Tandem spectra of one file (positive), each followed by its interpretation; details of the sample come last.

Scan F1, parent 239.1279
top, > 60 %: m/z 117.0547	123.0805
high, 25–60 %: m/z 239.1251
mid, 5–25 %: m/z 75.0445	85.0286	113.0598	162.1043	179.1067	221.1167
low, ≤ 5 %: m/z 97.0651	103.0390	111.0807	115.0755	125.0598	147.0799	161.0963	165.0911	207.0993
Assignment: Likely formula C13H18O4 ([M+H]+, ion C13H19O4+). (p = 0.82). Retention 84 s.
Annotated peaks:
239.1251 precursor
221.1167 C13H17O3+ (loss of H2O)
179.1067 C11H15O2+ (loss of C2H4O2)
117.0547 C5H9O3+ (loss of C8H10O)
113.0598 C6H9O2+ (loss of C7H10O2)
103.0390 C4H7O3+ (loss of C9H12O)
85.0286 C4H5O2+ (loss of C9H14O2)
75.0445 C3H7O2+ (loss of C10H12O2)

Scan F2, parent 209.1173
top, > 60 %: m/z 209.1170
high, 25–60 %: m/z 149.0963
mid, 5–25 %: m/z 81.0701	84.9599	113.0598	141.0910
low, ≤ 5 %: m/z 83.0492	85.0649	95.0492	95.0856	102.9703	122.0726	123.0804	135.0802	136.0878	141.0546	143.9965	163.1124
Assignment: Ion formula C12H17O3+; adduct and structure open. (p = 1.00). Retention 84 s.
Annotated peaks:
209.1170 precursor
163.1124 C11H15O+ (loss of CH2O2)
149.0963 C10H13O+ (loss of C2H4O2)
141.0910 C8H13O2+ (loss of C4H4O)
141.0546 C7H9O3+ (loss of C5H8)
135.0802 C9H11O+ (loss of C3H6O2)
122.0726 C8H10O+•
113.0598 C6H9O2+ (loss of C6H8O)
95.0856 C7H11+ (loss of C5H6O3)
95.0492 C6H7O+ (loss of C6H10O2)
83.0492 C5H7O+ (loss of C7H10O2)
81.0701 C6H9+ (loss of C6H8O3)

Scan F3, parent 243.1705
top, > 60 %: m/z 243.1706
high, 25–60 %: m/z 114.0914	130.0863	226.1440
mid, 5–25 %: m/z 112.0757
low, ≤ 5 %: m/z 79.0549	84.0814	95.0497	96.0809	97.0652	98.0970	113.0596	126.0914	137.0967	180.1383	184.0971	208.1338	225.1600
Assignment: Likely formula C12H22N2O3 ([M+H]+, ion C12H23N2O3+). (p = 0.97). Retention 85 s.
Annotated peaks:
243.1706 precursor
226.1440 C12H20NO3+ (loss of NH3)
225.1600 C12H21N2O2+ (loss of H2O)
208.1338 C12H18NO2+ (loss of H2O + NH3)
130.0863 C6H12NO2+ (loss of C6H11NO)
126.0914 C7H12NO+ (loss of C5H11NO2)
114.0914 C6H12NO+ (loss of C6H11NO2)
113.0596 C6H9O2+ (loss of C6H14N2O)
112.0757 C6H10NO+ (loss of C6H13NO2)
96.0809 C6H10N+ (loss of C6H13NO3)

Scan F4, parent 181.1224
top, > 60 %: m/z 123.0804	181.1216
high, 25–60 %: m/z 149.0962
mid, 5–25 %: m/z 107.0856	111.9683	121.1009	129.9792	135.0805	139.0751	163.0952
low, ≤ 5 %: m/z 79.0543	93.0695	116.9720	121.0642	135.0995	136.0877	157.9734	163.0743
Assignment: Ion formula C11H17O2+; adduct and structure open. (p = 1.00). Retention 85 s.
Annotated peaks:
181.1216 precursor
149.0962 C10H13O+ (loss of CH4O)
139.0751 C8H11O2+ (loss of C3H6)
135.0805 C9H11O+ (loss of C2H6O)
107.0856 C8H11+ (loss of C3H6O2)

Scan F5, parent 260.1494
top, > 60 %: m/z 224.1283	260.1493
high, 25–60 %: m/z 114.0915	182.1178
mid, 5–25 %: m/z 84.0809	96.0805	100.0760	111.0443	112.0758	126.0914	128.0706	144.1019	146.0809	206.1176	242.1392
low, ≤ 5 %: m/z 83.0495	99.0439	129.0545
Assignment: Ion formula C12H22NO5+; adduct and structure open. (p = 1.00). Retention 86 s.
Annotated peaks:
260.1493 precursor
242.1392 C12H20NO4+ (loss of H2O)
224.1283 C12H18NO3+ (loss of 2 H2O)
206.1176 C12H16NO2+ (loss of 3 H2O)
182.1178 C10H16NO2+ (loss of C2H6O3)
146.0809 C6H12NO3+ (loss of C6H10O2)
144.1019 C7H14NO2+ (loss of C5H8O3)
129.0545 C6H9O3+ (loss of C6H13NO2)
128.0706 C6H10NO2+ (loss of C6H12O3)
126.0914 C7H12NO+ (loss of C5H10O4)
114.0915 C6H12NO+ (loss of C6H10O4)
112.0758 C6H10NO+ (loss of C6H12O4)
111.0443 C6H7O2+ (loss of C6H15NO3)
100.0760 C5H10NO+ (loss of C7H12O4)
99.0439 C5H7O2+ (loss of C7H15NO3)
96.0805 C6H10N+ (loss of C6H12O5)
84.0809 C5H10N+ (loss of C7H12O5)
83.0495 C5H7O+ (loss of C7H15NO4)

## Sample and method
Source given for the study: environmental samples
Instrument: Q Exactive
Preparation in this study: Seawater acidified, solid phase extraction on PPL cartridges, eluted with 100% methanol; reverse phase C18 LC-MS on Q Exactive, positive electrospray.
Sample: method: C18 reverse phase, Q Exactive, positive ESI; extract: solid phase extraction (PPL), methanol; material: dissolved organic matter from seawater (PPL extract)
Project: Lab ETNP 2017 and 2018
Repository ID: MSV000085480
